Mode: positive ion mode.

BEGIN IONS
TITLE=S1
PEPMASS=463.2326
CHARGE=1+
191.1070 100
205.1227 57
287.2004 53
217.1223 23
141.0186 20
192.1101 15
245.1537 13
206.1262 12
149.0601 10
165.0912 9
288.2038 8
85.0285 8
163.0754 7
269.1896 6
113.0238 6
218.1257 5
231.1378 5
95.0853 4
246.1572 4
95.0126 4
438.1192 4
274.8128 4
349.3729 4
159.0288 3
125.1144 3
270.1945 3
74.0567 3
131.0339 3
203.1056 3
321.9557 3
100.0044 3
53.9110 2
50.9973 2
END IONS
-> Composition C25H35O8+; not identified further. Estimated probability 0.98. Elutes at 340 s.
Annotated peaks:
85.0285 = C4H5O2+
95.0853 = C7H11+
113.0238 = C5H5O3+
141.0186 = C6H5O4+
149.0601 = C9H9O2+
163.0754 = C10H11O2+
165.0912 = C10H13O2+
191.1070 = C12H15O2+
205.1227 = C13H17O2+
217.1223 = C14H17O2+
231.1378 = C15H19O2+
245.1537 = C16H21O2+
269.1896 = C19H25O+
287.2004 = C19H27O2+

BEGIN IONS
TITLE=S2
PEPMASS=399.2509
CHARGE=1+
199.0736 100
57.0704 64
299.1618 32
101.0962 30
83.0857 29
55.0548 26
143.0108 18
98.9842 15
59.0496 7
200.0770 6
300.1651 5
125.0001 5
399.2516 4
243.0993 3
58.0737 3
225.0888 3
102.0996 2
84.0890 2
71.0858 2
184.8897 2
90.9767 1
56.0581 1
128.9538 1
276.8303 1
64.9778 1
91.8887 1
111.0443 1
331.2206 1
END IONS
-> Tri(butoxyethyl)phosphate, CCCCOCCOP(=O)(OCCOCCCC)OCCOCCCC; C18H39O7P, [M+H]+. No standard was run. Likely class: Organic phosphoric acids and derivatives. Estimated probability 0.97. Elutes at 332 s.
Ranked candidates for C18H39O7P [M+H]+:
0.97 Tri(butoxyethyl)phosphate, CCCCOCCOP(=O)(OCCOCCCC)OCCOCCCC
0.03 not listed
Annotated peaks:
55.0548 = C4H7+
57.0704 = C4H9+ from *CCCC
59.0496 = C3H7O+
83.0857 = C6H11+
98.9842 = H4O4P+
101.0962 = C6H13O+ from *CCOCCCC
125.0001 = C2H6O4P+
143.0108 = C2H8O5P+
199.0736 = C6H16O5P+
299.1618 = C12H28O6P+ from *OP(=O)(OCCOCCCC)OCCOCCCC
399.2516 = C18H40O7P+ precursor

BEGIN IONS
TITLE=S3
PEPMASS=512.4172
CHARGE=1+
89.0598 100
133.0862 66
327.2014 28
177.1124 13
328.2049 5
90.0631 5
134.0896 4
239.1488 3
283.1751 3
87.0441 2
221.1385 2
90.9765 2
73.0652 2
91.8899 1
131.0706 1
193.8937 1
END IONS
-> Ion C26H58NO8+, likely [M+NH4]+ of C26H54O8; structure open. Likely class: Organooxygen compounds. Estimated probability 0.96. Elutes at 351 s.
Ranked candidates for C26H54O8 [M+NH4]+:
0.30 Dodecylheptaglycol, CCCCCCCCCCCCOCCOCCOCCOCCOCCOCCOCCO
0.05 CCCCCCCCCCC(C)OCCOCCOCCOCCOCCOCCOCCO (in silico)
0.65 not listed
Annotated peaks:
89.0598 = C4H9O2+
133.0862 = C6H13O3+
177.1124 = C8H17O4+
327.2014 = C14H31O8+

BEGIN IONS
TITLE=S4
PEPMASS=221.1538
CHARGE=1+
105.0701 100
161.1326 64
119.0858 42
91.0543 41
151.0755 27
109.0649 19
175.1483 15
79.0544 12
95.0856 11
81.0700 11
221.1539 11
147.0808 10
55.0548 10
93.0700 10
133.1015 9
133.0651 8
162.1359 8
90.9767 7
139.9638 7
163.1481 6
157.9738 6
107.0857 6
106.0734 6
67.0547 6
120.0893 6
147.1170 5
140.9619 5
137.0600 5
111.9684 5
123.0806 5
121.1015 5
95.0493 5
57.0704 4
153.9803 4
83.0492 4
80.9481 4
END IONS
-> Composition C14H21O2+; not identified further. Estimated probability 0.99. Elutes at 356 s.
Annotated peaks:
55.0548 = C4H7+
57.0704 = C4H9+
67.0547 = C5H7+
79.0544 = C6H7+
81.0700 = C6H9+
83.0492 = C5H7O+
91.0543 = C7H7+
93.0700 = C7H9+
95.0493 = C6H7O+
95.0856 = C7H11+
105.0701 = C8H9+
107.0857 = C8H11+
109.0649 = C7H9O+
119.0858 = C9H11+
121.1015 = C9H13+
123.0806 = C8H11O+ (C6H10O lost)
133.0651 = C9H9O+ (C5H12O lost)
133.1015 = C10H13+ (C4H8O2 lost)
137.0600 = C8H9O2+ (C6H12 lost)
147.0808 = C10H11O+ (C4H10O lost)
147.1170 = C11H15+ (C3H6O2 lost)
151.0755 = C9H11O2+ (C5H10 lost)
161.1326 = C12H17+ (C2H4O2 lost)
163.1481 = C12H19+ (C2H2O2 lost)
175.1483 = C13H19+ (CH2O2 lost)
221.1539 = C14H21O2+ precursor

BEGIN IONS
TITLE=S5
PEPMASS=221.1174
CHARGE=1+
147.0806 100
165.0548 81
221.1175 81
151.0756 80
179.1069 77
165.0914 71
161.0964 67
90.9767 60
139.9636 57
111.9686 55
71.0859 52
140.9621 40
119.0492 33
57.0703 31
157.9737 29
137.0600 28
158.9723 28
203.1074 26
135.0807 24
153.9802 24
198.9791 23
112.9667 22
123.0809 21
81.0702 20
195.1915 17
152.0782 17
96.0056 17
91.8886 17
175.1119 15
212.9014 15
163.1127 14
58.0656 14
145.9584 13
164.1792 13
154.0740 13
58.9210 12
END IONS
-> Composition C13H17O3+; not identified further. Estimated probability 0.98. Elutes at 328 s.
Annotated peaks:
57.0703 = C4H9+
71.0859 = C5H11+
81.0702 = C6H9+
119.0492 = C8H7O+
123.0809 = C8H11O+ (C5H6O2 lost)
135.0807 = C9H11O+ (C4H6O2 lost)
137.0600 = C8H9O2+ (C5H8O lost)
147.0806 = C10H11O+ (C3H6O2 lost)
151.0756 = C9H11O2+ (C4H6O lost)
161.0964 = C11H13O+ (C2H4O2 lost)
163.1127 = C11H15O+ (C2H2O2 lost)
165.0548 = C9H9O3+ (C4H8 lost)
165.0914 = C10H13O2+ (C3H4O lost)
175.1119 = C12H15O+ (CH2O2 lost)
179.1069 = C11H15O2+ (C2H2O lost)
203.1074 = C13H15O2+ (H2O lost)
221.1175 = C13H17O3+ precursor

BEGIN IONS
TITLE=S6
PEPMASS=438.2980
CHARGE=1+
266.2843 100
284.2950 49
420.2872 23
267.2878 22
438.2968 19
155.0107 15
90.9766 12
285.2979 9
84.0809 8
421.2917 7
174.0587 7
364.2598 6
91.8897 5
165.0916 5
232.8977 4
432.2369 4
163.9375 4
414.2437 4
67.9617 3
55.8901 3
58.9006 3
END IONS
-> Ion C21H45NO6P+, likely [M+H]+ of C21H44NO6P; structure open. Estimated probability 0.95. Elutes at 321 s.
Annotated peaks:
84.0809 = C5H10N+
155.0107 = C3H8O5P+
165.0916 = C10H13O2+
266.2843 = C18H36N+
284.2950 = C18H38NO+
420.2872 = C21H43NO5P+ (H2O lost)
438.2968 = C21H45NO6P+ precursor

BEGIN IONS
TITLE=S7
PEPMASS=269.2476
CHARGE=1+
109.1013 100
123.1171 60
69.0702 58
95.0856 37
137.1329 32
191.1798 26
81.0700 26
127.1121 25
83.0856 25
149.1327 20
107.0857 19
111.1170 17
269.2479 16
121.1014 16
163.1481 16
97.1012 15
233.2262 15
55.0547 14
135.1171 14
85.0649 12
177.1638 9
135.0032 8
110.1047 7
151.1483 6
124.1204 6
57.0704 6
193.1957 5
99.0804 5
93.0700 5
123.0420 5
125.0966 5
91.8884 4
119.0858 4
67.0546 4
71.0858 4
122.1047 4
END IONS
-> Ion C17H33O2+, likely [M+H]+ of C17H32O2; structure open. Estimated probability 0.86. Elutes at 338 s.
Ranked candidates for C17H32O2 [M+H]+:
0.16 CC(O)CC1C(C)(O)CCC2C(C)(C)CCCC21C
0.84 not listed
Annotated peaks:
55.0547 = C4H7+
57.0704 = C4H9+
69.0702 = C5H9+
81.0700 = C6H9+
83.0856 = C6H11+
85.0649 = C5H9O+
93.0700 = C7H9+
95.0856 = C7H11+
97.1012 = C7H13+
99.0804 = C6H11O+
107.0857 = C8H11+
109.1013 = C8H13+
111.1170 = C8H15+
121.1014 = C9H13+
123.1171 = C9H15+
125.0966 = C8H13O+
127.1121 = C8H15O+
135.1171 = C10H15+
137.1329 = C10H17+
151.1483 = C11H19+
191.1798 = C14H23+ (C3H10O2 lost)
193.1957 = C14H25+ (C3H8O2 lost)
233.2262 = C17H29+ (2 H2O lost)
269.2479 = C17H33O2+ precursor

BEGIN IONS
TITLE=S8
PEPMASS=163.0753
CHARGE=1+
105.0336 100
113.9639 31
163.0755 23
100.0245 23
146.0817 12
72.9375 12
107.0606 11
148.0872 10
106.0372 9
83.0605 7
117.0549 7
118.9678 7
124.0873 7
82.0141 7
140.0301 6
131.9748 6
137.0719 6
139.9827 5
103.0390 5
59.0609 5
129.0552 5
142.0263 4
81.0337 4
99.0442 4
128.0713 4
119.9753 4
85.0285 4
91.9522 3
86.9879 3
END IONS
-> Composition C10H11O2+; not identified further. May be an in-source fragment. Estimated probability 0.94. Elutes at 334 s.
Annotated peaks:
81.0337 = C5H5O+ (C5H6O lost)
99.0442 = C5H7O2+ (C5H4 lost)
105.0336 = C7H5O+ (C3H6O lost)
163.0755 = C10H11O2+ precursor

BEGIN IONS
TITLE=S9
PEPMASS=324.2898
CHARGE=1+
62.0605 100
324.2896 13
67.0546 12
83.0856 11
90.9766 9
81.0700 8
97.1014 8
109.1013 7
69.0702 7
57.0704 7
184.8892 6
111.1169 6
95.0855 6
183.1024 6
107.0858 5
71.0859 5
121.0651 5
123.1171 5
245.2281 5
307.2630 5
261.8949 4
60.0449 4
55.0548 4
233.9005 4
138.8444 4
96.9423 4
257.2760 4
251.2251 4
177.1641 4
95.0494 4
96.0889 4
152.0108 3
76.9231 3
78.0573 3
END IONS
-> Fragments are those of a N-acylethanolamine. Mass fits NAE 18:2, C20H37NO2, as [M+H]+. Elutes at 352 s.
Annotated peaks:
55.0548 = C4H7+
57.0704 = C4H9+
60.0449 = C2H6NO+
62.0605 = C2H8NO+
67.0546 = C5H7+
69.0702 = C5H9+
71.0859 = C5H11+
81.0700 = C6H9+
83.0856 = C6H11+
95.0855 = C7H11+
97.1014 = C7H13+
107.0858 = C8H11+
109.1013 = C8H13+
111.1169 = C8H15+
121.0651 = C8H9O+
123.1171 = C9H15+
307.2630 = C20H35O2+ (NH3 lost)
324.2896 = C20H38NO2+ precursor

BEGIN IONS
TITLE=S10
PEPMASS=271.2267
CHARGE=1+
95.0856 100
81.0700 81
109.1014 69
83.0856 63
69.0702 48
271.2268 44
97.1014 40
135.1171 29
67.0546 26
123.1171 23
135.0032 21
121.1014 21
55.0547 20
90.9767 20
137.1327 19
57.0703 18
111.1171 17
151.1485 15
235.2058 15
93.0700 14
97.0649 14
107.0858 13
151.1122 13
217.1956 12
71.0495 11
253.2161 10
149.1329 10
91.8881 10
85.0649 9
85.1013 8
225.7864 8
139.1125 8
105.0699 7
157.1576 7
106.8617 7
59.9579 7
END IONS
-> Composition C16H31O3+; not identified further. Likely class: Fatty Acyls. Estimated probability 1.00. Elutes at 320 s.
Annotated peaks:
55.0547 = C4H7+
57.0703 = C4H9+
67.0546 = C5H7+
69.0702 = C5H9+
71.0495 = C4H7O+
81.0700 = C6H9+
83.0856 = C6H11+
85.0649 = C5H9O+
85.1013 = C6H13+
93.0700 = C7H9+
95.0856 = C7H11+
97.0649 = C6H9O+
97.1014 = C7H13+
105.0699 = C8H9+
107.0858 = C8H11+
109.1014 = C8H13+
111.1171 = C8H15+
121.1014 = C9H13+
123.1171 = C9H15+
135.1171 = C10H15+
137.1327 = C10H17+
139.1125 = C9H15O+
149.1329 = C11H17+
151.1485 = C11H19+
217.1956 = C16H25+ (3 H2O lost)
235.2058 = C16H27O+ (2 H2O lost)
253.2161 = C16H29O2+ (H2O lost)
271.2268 = C16H31O3+ precursor

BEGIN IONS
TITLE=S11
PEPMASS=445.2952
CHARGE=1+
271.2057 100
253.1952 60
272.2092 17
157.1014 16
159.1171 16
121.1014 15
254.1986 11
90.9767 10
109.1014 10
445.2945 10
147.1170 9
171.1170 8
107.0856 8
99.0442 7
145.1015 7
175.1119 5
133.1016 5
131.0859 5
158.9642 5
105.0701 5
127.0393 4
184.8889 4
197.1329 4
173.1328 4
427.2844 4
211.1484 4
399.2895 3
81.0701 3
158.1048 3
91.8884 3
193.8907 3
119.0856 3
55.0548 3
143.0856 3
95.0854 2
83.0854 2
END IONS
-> Composition C27H41O5+; not identified further. Likely class: Steroids and steroid derivatives. Estimated probability 1.00. Elutes at 330 s.
Annotated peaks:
99.0442 = C5H7O2+
105.0701 = C8H9+
107.0856 = C8H11+
109.1014 = C8H13+
121.1014 = C9H13+
127.0393 = C6H7O3+
131.0859 = C10H11+
133.1016 = C10H13+
145.1015 = C11H13+
147.1170 = C11H15+
157.1014 = C12H13+
159.1171 = C12H15+
171.1170 = C13H15+
175.1119 = C12H15O+
253.1952 = C19H25+
271.2057 = C19H27O+
445.2945 = C27H41O5+ precursor

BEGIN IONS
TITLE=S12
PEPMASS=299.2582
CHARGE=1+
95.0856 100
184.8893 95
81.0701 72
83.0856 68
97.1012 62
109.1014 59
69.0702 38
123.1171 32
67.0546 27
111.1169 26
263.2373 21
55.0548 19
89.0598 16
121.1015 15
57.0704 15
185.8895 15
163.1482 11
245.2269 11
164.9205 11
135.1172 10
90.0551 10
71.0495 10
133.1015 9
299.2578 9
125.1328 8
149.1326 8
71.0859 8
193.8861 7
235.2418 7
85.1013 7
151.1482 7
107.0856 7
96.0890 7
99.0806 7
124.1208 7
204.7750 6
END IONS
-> Composition C18H35O3+; not identified further. Estimated probability 1.00. Elutes at 354 s.
Annotated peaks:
55.0548 = C4H7+
57.0704 = C4H9+
67.0546 = C5H7+
69.0702 = C5H9+
71.0495 = C4H7O+
71.0859 = C5H11+
81.0701 = C6H9+
83.0856 = C6H11+
85.1013 = C6H13+
95.0856 = C7H11+
97.1012 = C7H13+
99.0806 = C6H11O+
107.0856 = C8H11+
109.1014 = C8H13+
111.1169 = C8H15+
121.1015 = C9H13+
123.1171 = C9H15+
125.1328 = C9H17+
133.1015 = C10H13+
135.1172 = C10H15+
149.1326 = C11H17+
151.1482 = C11H19+
163.1482 = C12H19+
235.2418 = C17H31+ (CH2O2 + H2O lost)
245.2269 = C18H29+ (3 H2O lost)
263.2373 = C18H31O+ (2 H2O lost)
299.2578 = C18H35O3+ precursor

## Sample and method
Species: Homo sapiens
Acquired on: Q Exactive
Study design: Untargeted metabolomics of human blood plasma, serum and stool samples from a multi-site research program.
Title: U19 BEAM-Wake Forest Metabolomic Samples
